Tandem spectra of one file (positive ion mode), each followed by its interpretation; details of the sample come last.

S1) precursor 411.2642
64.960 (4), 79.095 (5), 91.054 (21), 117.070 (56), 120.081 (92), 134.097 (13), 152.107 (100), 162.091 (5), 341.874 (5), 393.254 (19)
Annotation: Likely formula C25H34N2O3 ([M+H]+, ion C25H35N2O3+). Likely class: Carboxylic acids and derivatives. Confidence 0.99. RT 5.5 min.
Chance of each structure for C25H34N2O3 [M+H]+: CCCCCCC(=O)NC(Cc1ccccc1)C(=O)NC(CO)Cc1ccccc1 (in silico) (0.18); other (0.82)
Assigned peaks: 393.254: C25H33N2O2+ (H2O lost); 162.091: C10H12NO+; 152.107: C9H14NO+; 134.097: C9H12N+; 120.081: C8H10N+; 117.070: C9H9+; 91.054: C7H7+

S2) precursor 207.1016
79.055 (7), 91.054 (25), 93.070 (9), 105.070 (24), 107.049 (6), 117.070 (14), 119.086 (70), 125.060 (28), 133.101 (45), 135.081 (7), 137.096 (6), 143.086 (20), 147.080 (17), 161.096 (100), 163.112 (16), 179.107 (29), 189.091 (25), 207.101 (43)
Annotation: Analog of Terrecyclic Acid (C=C1C(=O)CC2C3CCC(C(=O)O)C12CC3(C)C); mass difference -42.0470, -C3H6. Likely C12H14O3, observed as [M+H]+. The formula is firmer than the structure. RT 2.7 min.
Assigned peaks: 207.101: C12H15O3+ (precursor); 189.091: C12H13O2+ (H2O lost); 179.107: C11H15O2+ (CO lost); 161.096: C11H13O+ (CH2O2 lost); 147.080: C10H11O+ (C2H4O2 lost); 143.086: C11H11+ (CH2O2 + H2O lost); 135.081: C9H11O+ (C3H4O2 lost); 133.101: C10H13+ (C2H2O3 lost); 119.086: C9H11+ (C3H4O3 lost); 117.070: C9H9+ (C3H6O3 lost); 105.070: C8H9+; 93.070: C7H9+; 91.054: C7H7+; 79.055: C6H7+

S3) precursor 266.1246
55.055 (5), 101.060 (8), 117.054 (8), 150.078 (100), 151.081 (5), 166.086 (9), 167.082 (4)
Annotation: Likely formula C11H15N5O3 ([M+H]+, ion C11H16N5O3+). Confidence 0.93. RT 0.5 min.
Chance of each structure for C11H15N5O3 [M+H]+: N6-Methyl-deoxyadenosine, CNc1ncnc2c1ncn2C1CC(O)C(CO)O1 (0.22); other (0.78)
Assigned peaks: 167.082: C8H11N2O2+ (C3H5N3O lost); 166.086: C9H12NO2+; 150.078: C6H8N5+; 117.054: C5H9O3+; 101.060: C5H9O2+; 55.055: C4H7+

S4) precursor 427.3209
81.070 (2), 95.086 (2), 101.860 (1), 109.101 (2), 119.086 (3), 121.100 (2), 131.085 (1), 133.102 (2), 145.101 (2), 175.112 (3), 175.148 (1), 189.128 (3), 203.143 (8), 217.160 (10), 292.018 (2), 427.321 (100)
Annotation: Best ion formula, uncertain: C28H43O3+. Confidence 0.85. RT 6.2 min.
Assigned peaks: 427.321: C28H43O3+ (precursor); 217.160: C15H21O+; 203.143: C14H19O+; 189.128: C13H17O+; 175.148: C13H19+; 175.112: C12H15O+; 145.101: C11H13+; 133.102: C10H13+; 131.085: C10H11+; 121.100: C9H13+; 119.086: C9H11+; 109.101: C8H13+; 95.086: C7H11+; 81.070: C6H9+

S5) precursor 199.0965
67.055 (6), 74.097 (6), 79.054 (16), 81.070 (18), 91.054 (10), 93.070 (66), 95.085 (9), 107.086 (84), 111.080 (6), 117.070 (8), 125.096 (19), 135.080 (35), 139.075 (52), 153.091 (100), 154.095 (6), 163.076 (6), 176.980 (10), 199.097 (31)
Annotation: Likely formula C10H14O4 ([M+H]+, ion C10H15O4+). Confidence 0.80. RT 2.4 min.
Assigned peaks: 199.097: C10H15O4+ (precursor); 163.076: C10H11O2+ (2 H2O lost); 153.091: C9H13O2+ (CH2O2 lost); 139.075: C8H11O2+ (C2H4O2 lost); 135.080: C9H11O+ (CH2O2 + H2O lost); 125.096: C8H13O+ (C2H2O3 lost); 117.070: C9H9+ (CH6O4 lost); 111.080: C7H11O+ (C3H4O3 lost); 107.086: C8H11+ (C2H4O4 lost); 95.085: C7H11+; 93.070: C7H9+; 91.054: C7H7+; 81.070: C6H9+; 79.054: C6H7+; 67.055: C5H7+

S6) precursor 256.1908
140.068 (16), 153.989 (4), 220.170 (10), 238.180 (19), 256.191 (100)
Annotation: Ion formula C14H26NO3+; adduct and structure open. Confidence 0.96. RT 2.0 min.
Chance of each structure for C14H25NO3 [M+H]+: C=C(C)C1CCC(C)(O)C([N+]2([O-])CCOCC2)C1 (0.12); CC(CC1=NOC(C)(CC(=O)O)C1)CC(C)(C)C (0.03); other (0.85)
Assigned peaks: 256.191: C14H26NO3+ (precursor); 238.180: C14H24NO2+ (H2O lost); 220.170: C14H22NO+ (2 H2O lost)

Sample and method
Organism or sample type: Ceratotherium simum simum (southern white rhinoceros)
Acquired on: Q Exactive
Study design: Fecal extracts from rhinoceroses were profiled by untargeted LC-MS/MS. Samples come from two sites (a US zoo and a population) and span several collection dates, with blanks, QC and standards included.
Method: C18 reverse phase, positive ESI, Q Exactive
Health: healthy
Material: feces
Extract: methanol-water (1:1)
Sex: female
Setting: zoo
Latitude and longitude as deposited: 32.88 N, 117.23 W
Project: SD Zoo - Rhino fecal samples 2019
